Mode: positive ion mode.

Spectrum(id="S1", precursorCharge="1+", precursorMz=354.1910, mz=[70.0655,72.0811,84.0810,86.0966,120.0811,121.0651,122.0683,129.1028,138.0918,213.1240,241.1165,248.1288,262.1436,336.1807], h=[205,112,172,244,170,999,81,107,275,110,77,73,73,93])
Likely formula C18H27NO6 ([M+H]+, ion C18H28NO6+). Class: Phenols. Estimated probability 0.91. Elutes at 2.3 min.
Assigned peaks: 70.0655 C4H8N+; 72.0811 C4H10N+; 84.0810 C5H10N+; 86.0966 C5H12N+; 120.0811 C8H10N+; 121.0651 C8H9O+; 138.0918 C8H12NO+; 248.1288 C14H18NO3+ loss of C4H10O3; 262.1436 C15H20NO3+ loss of C3H8O3; 336.1807 C18H26NO5+ loss of H2O

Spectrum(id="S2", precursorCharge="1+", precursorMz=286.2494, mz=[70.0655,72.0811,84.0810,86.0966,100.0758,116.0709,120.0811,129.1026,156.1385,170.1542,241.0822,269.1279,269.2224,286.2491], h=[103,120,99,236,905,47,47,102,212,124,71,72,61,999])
Likely formula C15H31N3O2 ([M+H]+, ion C15H32N3O2+). Estimated probability 0.73. Elutes at 2.3 min.
Assigned peaks: 70.0655 C4H8N+; 72.0811 C4H10N+; 84.0810 C5H10N+; 86.0966 C5H12N+; 100.0758 C5H10NO+ loss of C10H22N2O; 116.0709 C5H10NO2+ loss of C10H22N2; 120.0811 C8H10N+ loss of C7H22N2O2; 129.1026 C6H13N2O+ loss of C9H19NO; 156.1385 C9H18NO+ loss of C6H14N2O; 170.1542 C10H20NO+ loss of C5H12N2O; 269.2224 C15H29N2O2+ loss of NH3; 286.2491 precursor

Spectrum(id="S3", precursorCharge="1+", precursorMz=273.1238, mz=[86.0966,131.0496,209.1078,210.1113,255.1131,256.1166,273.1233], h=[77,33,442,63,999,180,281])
Likely formula C15H16N2O3 ([M+H]+, ion C15H17N2O3+). Estimated probability 0.80. Elutes at 2.4 min.
Assigned peaks: 86.0966 C5H12N+ loss of C10H5NO3; 209.1078 C14H13N2+ loss of CH2O2 + H2O; 255.1131 C15H15N2O2+ loss of H2O; 273.1233 precursor

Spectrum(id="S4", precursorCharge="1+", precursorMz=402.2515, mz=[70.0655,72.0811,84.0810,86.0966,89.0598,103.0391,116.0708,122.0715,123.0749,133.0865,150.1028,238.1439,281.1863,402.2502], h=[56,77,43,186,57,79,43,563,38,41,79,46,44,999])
Likely formula C21H31N5O3 ([M+H]+, ion C21H32N5O3+). Estimated probability 0.95. Elutes at 2.4 min.
Ranked candidates for C21H31N5O3 [M+H]+: 6-hydroxy buspirone, O=C1CC2(CCCC2)C(O)C(=O)N1CCCCN1CCN(c2ncccn2)CC1: 45%; O=C1CC2(CCC(O)C2)CC(=O)N1CCCCN1CCN(c2ncccn2)CC1: 10%; O=C(O)C1C2CCC(C2)C1C(=O)NCCCCN1CCN(c2ncccn2)CC1: 3%; none of these: 42%
Assigned peaks: 70.0655 C4H8N+; 72.0811 C4H10N+; 84.0810 C5H10N+; 86.0966 C5H12N+; 103.0391 C4H7O3+; 116.0708 C5H10NO2+; 122.0715 C6H8N3+; 150.1028 C8H12N3+; 238.1439 C13H20NO3+ loss of C8H12N4; 281.1863 C15H25N2O3+ loss of C6H7N3; 402.2502 precursor

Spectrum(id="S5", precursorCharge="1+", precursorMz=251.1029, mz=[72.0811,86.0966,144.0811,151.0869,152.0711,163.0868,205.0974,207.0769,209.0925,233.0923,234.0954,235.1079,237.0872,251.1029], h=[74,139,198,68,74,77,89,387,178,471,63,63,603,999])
The ion is C12H15N2O4+. Estimated probability 0.99. Elutes at 2.5 min.
Assigned peaks: 72.0811 C4H10N+ loss of C8H5NO4; 144.0811 C10H10N+ loss of C2H5NO4; 151.0869 C8H11N2O+ loss of C4H4O3; 152.0711 C8H10NO2+ loss of C4H5NO2; 163.0868 C9H11N2O+ loss of C3H4O3; 205.0974 C11H13N2O2+ loss of CH2O2; 207.0769 C10H11N2O3+ loss of C2H4O; 209.0925 C10H13N2O3+ loss of C2H2O; 233.0923 C12H13N2O3+ loss of H2O; 237.0872 C11H13N2O4+ loss of CH2; 251.1029 precursor

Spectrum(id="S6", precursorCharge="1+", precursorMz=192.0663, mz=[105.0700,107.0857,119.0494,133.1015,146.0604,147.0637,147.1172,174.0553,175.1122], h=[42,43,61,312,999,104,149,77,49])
The ion is C10H10NO3+. Possibly formed in the source. Estimated probability 1.00. Elutes at 2.5 min.
Assigned peaks: 105.0700 C8H9+ loss of C2HNO3; 119.0494 C8H7O+ loss of C2H3NO2; 146.0604 C9H8NO+ loss of CH2O2; 174.0553 C10H8NO2+ loss of H2O

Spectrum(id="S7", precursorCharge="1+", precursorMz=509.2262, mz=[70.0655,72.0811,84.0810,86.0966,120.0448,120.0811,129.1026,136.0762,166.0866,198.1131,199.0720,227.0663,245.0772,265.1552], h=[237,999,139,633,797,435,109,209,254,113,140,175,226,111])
Likely formula C23H32N4O9 ([M+H]+, ion C23H33N4O9+). Class: Polypeptides. Estimated probability 0.90. Elutes at 2.6 min.
Ranked candidates for C23H32N4O9 [M+H]+: CC(C)C(NC(=O)C(CC(=O)O)NC(=O)C(N)CCC(=O)O)C(=O)NC(Cc1ccccc1)C(=O)O (in silico): 17%; none of these: 83%
Assigned peaks: 70.0655 C4H8N+; 72.0811 C4H10N+; 84.0810 C5H10N+; 86.0966 C5H12N+; 120.0448 C7H6NO+; 120.0811 C8H10N+; 129.1026 C6H13N2O+; 136.0762 C8H10NO+; 166.0866 C9H12NO2+; 198.1131 C10H16NO3+; 199.0720 C8H11N2O4+; 227.0663 C9H11N2O5+; 245.0772 C9H13N2O6+; 265.1552 C14H21N2O3+

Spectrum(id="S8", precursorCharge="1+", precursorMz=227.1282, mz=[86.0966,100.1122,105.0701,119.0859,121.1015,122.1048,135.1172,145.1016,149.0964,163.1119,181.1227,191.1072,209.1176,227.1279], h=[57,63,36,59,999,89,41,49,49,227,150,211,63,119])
Level 3: related to the [M+H]+ ion of 2-Methyl-3-methoxy-4-phenylbutyric acid, COC(Cc1ccccc1)C(C)C(=O)O, with +H2O (+18.0106 Da). 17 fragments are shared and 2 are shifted. Ion formula C12H19O4+. The scaffold is a hypothesis. Elutes at 2.6 min.
Assigned peaks: 105.0701 C8H9+ loss of C4H10O4; 119.0859 C9H11+ loss of C3H8O4; 121.1015 C9H13+ loss of C3H6O4; 135.1172 C10H15+ loss of C2H4O4; 145.1016 C11H13+ loss of CH6O4; 149.0964 C10H13O+ loss of C2H6O3; 163.1119 C11H15O+ loss of CH2O2 + H2O; 181.1227 C11H17O2+ loss of CH2O2; 191.1072 C12H15O2+ loss of 2 H2O; 209.1176 C12H17O3+ loss of H2O; 227.1279 precursor

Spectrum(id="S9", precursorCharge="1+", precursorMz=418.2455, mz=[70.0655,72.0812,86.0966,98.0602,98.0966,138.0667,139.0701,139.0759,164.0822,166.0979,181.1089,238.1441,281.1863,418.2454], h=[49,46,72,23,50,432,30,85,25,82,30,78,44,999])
Likely formula C21H31N5O4 ([M+H]+, ion C21H32N5O4+). Estimated probability 0.98. Elutes at 2.6 min.
Ranked candidates for C21H31N5O4 [M+H]+: O=C1CC2(CCCC2)C(O)C(=O)N1CCCCN1CCN(c2ncc(O)cn2)CC1: 39%; O=C1CC2(CCCC2)C(C(=O)NCCCCN2CCN(c3ncc(O)cn3)CC2)O1 (in silico): 7%; none of these: 54%
Assigned peaks: 70.0655 C4H8N+; 72.0812 C4H10N+; 86.0966 C5H12N+; 98.0602 C5H8NO+; 98.0966 C6H12N+; 138.0667 C6H8N3O+; 139.0759 C8H11O2+; 164.0822 C8H10N3O+; 166.0979 C8H12N3O+; 181.1089 C8H13N4O+; 238.1441 C13H20NO3+ loss of C8H12N4O; 281.1863 C15H25N2O3+ loss of C6H7N3O; 418.2454 precursor

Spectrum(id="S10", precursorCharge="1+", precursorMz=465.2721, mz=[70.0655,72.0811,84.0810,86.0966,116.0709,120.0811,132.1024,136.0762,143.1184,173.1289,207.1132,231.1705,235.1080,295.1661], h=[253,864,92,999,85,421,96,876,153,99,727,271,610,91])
Likely formula C23H36N4O6 ([M+H]+, ion C23H37N4O6+). Estimated probability 0.97. Elutes at 2.7 min.
Assigned peaks: 70.0655 C4H8N+; 72.0811 C4H10N+; 84.0810 C5H10N+; 86.0966 C5H12N+; 116.0709 C5H10NO2+; 120.0811 C8H10N+; 132.1024 C6H14NO2+; 136.0762 C8H10NO+; 143.1184 C7H15N2O+; 173.1289 C8H17N2O2+; 207.1132 C11H15N2O2+; 231.1705 C11H23N2O3+; 235.1080 C12H15N2O3+; 295.1661 C15H23N2O4+ loss of C8H14N2O2

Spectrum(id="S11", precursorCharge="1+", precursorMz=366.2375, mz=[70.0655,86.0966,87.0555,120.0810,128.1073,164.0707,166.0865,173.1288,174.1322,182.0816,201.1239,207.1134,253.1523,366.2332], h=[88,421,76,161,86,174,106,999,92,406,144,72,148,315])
Likely formula C17H33N3O4 ([M+Na]+, ion C17H33N3NaO4+). Estimated probability 0.93. Elutes at 2.7 min.
Assigned peaks: 70.0655 C4H8N+; 86.0966 C5H12N+; 87.0555 C3H7N2O+; 120.0810 C8H10N+; 128.1073 C7H14NO+; 164.0707 C9H10NO2+; 166.0865 C9H12NO2+; 173.1288 C8H17N2O2+ loss of C9H16NNaO2; 182.0816 C9H12NO3+ loss of C8H21N2NaO; 201.1239 C9H17N2O3+ loss of C8H16NNaO; 253.1523 C11H22N2NaO3+ loss of C6H11NO; 366.2332 precursor

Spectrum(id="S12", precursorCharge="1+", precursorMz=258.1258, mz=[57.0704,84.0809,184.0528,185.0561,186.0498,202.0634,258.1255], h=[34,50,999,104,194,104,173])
Likely formula C13H20ClNO2 ([M+H]+, ion C13H21ClNO2+). Estimated probability 0.99. Elutes at 2.7 min.
Ranked candidates for C13H20ClNO2 [M+H]+: CC(NC(C)(C)C)C(O)c1ccc(O)c(Cl)c1: 45%; none of these: 55%
Assigned peaks: 84.0809 C5H10N+ loss of C8H11ClO2; 184.0528 C9H11ClNO+ loss of C4H10O; 202.0634 C9H13ClNO2+ loss of C4H8; 258.1255 precursor

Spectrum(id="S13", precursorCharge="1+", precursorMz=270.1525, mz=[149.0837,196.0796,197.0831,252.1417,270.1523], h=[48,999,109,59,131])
Likely formula C14H23NO2S ([M+H]+, ion C14H24NO2S+). Estimated probability 1.00. Elutes at 2.7 min.
Ranked candidates for C14H23NO2S [M+H]+: CSc1cc(C(O)C(C)NC(C)(C)C)ccc1O (in silico): 13%; none of these: 87%
Assigned peaks: 196.0796 C10H14NOS+ loss of C4H10O; 252.1417 C14H22NOS+ loss of H2O; 270.1523 precursor

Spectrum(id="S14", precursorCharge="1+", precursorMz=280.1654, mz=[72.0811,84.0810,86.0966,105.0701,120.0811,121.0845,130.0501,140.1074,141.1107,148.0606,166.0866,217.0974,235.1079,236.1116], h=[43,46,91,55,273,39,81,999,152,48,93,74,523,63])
The ion is C14H22N3O3+. Estimated probability 0.97. Elutes at 2.8 min.
Assigned peaks: 72.0811 C4H10N+; 84.0810 C5H10N+ loss of C9H12N2O3; 86.0966 C5H12N+ loss of C9H10N2O3; 105.0701 C8H9+ loss of C6H13N3O3; 120.0811 C8H10N+ loss of C6H12N2O3; 130.0501 C5H8NO3+ loss of C9H14N2; 140.1074 C8H14NO+ loss of C6H8N2O2; 166.0866 C9H12NO2+ loss of C5H10N2O; 217.0974 C12H13N2O2+ loss of C2H9NO; 235.1079 C12H15N2O3+ loss of C2H7N

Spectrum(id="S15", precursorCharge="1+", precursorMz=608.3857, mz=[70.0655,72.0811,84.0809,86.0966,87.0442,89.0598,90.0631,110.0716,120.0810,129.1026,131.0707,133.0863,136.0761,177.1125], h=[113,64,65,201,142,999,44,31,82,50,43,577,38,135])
The ion is C26H58NO14+. Estimated probability 0.99. Elutes at 2.8 min.
Assigned peaks: 87.0442 C4H7O2+; 89.0598 C4H9O2+; 131.0707 C6H11O3+; 133.0863 C6H13O3+; 177.1125 C8H17O4+

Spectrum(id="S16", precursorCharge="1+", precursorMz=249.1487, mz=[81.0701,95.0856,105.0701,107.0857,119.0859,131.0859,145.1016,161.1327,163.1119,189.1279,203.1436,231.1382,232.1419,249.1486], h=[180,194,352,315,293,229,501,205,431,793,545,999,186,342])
The ion is C15H21O3+. Estimated probability 1.00. Elutes at 2.8 min.
Assigned peaks: 81.0701 C6H9+ loss of C9H12O3; 95.0856 C7H11+ loss of C8H10O3; 105.0701 C8H9+ loss of C7H12O3; 107.0857 C8H11+ loss of C7H10O3; 119.0859 C9H11+ loss of C6H10O3; 131.0859 C10H11+ loss of C5H10O3; 145.1016 C11H13+ loss of C4H8O3; 161.1327 C12H17+ loss of C3H4O3; 163.1119 C11H15O+ loss of C4H6O2; 189.1279 C13H17O+ loss of C2H4O2; 203.1436 C14H19O+ loss of CH2O2; 231.1382 C15H19O2+ loss of H2O; 249.1486 precursor

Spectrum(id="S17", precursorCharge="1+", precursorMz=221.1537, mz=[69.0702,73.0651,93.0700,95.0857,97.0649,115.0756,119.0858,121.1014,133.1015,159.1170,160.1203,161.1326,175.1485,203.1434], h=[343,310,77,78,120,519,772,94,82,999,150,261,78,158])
The ion is C14H21O2+. Estimated probability 1.00. Elutes at 2.8 min.
Assigned peaks: 69.0702 C5H9+ loss of C9H12O2; 73.0651 C4H9O+ loss of C10H12O; 93.0700 C7H9+ loss of C7H12O2; 95.0857 C7H11+ loss of C7H10O2; 97.0649 C6H9O+ loss of C8H12O; 115.0756 C6H11O2+ loss of C8H10; 119.0858 C9H11+ loss of C5H10O2; 121.1014 C9H13+ loss of C5H8O2; 133.1015 C10H13+ loss of C4H8O2; 159.1170 C12H15+ loss of C2H6O2; 161.1326 C12H17+ loss of C2H4O2; 175.1485 C13H19+ loss of CH2O2; 203.1434 C14H19O+ loss of H2O

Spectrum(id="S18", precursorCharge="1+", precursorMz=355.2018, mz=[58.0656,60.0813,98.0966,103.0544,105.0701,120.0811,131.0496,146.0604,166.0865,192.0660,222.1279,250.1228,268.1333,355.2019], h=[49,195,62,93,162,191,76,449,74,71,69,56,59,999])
The ion is C21H27N2O3+. Estimated probability 0.94. Elutes at 2.8 min.
Assigned peaks: 58.0656 C3H8N+; 60.0813 C3H10N+; 98.0966 C6H12N+; 103.0544 C8H7+; 105.0701 C8H9+; 120.0811 C8H10N+; 131.0496 C9H7O+; 146.0604 C9H8NO+; 166.0865 C9H12NO2+ loss of C12H15NO; 192.0660 C10H10NO3+ loss of C11H17N; 222.1279 C16H16N+ loss of C5H11NO3; 250.1228 C17H16NO+ loss of C4H11NO2; 268.1333 C17H18NO2+ loss of C4H9NO; 355.2019 precursor

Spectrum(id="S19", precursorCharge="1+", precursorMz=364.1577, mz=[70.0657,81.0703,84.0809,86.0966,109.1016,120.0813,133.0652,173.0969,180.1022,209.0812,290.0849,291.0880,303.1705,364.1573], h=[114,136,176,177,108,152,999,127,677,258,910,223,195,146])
Likely formula C19H25NO4S ([M+H]+, ion C19H26NO4S+). Estimated probability 0.72. Elutes at 2.9 min.
Ranked candidates for C19H25NO4S [M+H]+: CC1(C)C2CCC1(CS(=O)(=O)NC1c3ccccc3CC1O)C(=O)C2: 22%; none of these: 78%
Assigned peaks: 70.0657 C4H8N+; 81.0703 C6H9+; 84.0809 C5H10N+; 86.0966 C5H12N+; 109.1016 C8H13+; 120.0813 C8H10N+; 133.0652 C9H9O+; 173.0969 C12H13O+ loss of C7H13NO3S; 180.1022 C10H14NO2+ loss of C9H12O2S; 209.0812 C11H13O4+ loss of C8H13NS; 290.0849 C15H16NO3S+ loss of C4H10O; 364.1573 precursor

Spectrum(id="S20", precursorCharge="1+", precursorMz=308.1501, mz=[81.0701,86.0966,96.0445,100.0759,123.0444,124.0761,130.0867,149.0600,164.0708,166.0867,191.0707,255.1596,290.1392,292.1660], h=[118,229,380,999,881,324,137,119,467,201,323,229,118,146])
The ion is C16H22NO5+. Estimated probability 0.98. Elutes at 2.9 min.
Assigned peaks: 81.0701 C6H9+; 86.0966 C5H12N+; 96.0445 C5H6NO+; 100.0759 C5H10NO+; 123.0444 C7H7O2+ loss of C9H15NO3; 124.0761 C7H10NO+ loss of C9H12O4; 130.0867 C6H12NO2+ loss of C10H10O3; 149.0600 C9H9O2+ loss of C7H13NO3; 164.0708 C9H10NO2+ loss of C7H12O3; 166.0867 C9H12NO2+ loss of C7H10O3; 191.0707 C11H11O3+ loss of C5H11NO2; 290.1392 C16H20NO4+ loss of H2O

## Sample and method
Organism or sample type: Homo sapiens
Mass spectrometer: Q Exactive
Preparation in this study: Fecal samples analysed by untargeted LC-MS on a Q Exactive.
Material: feces
Clinical group: inflammatory bowel disease
Project: IBD Stool Samples Metabolomics
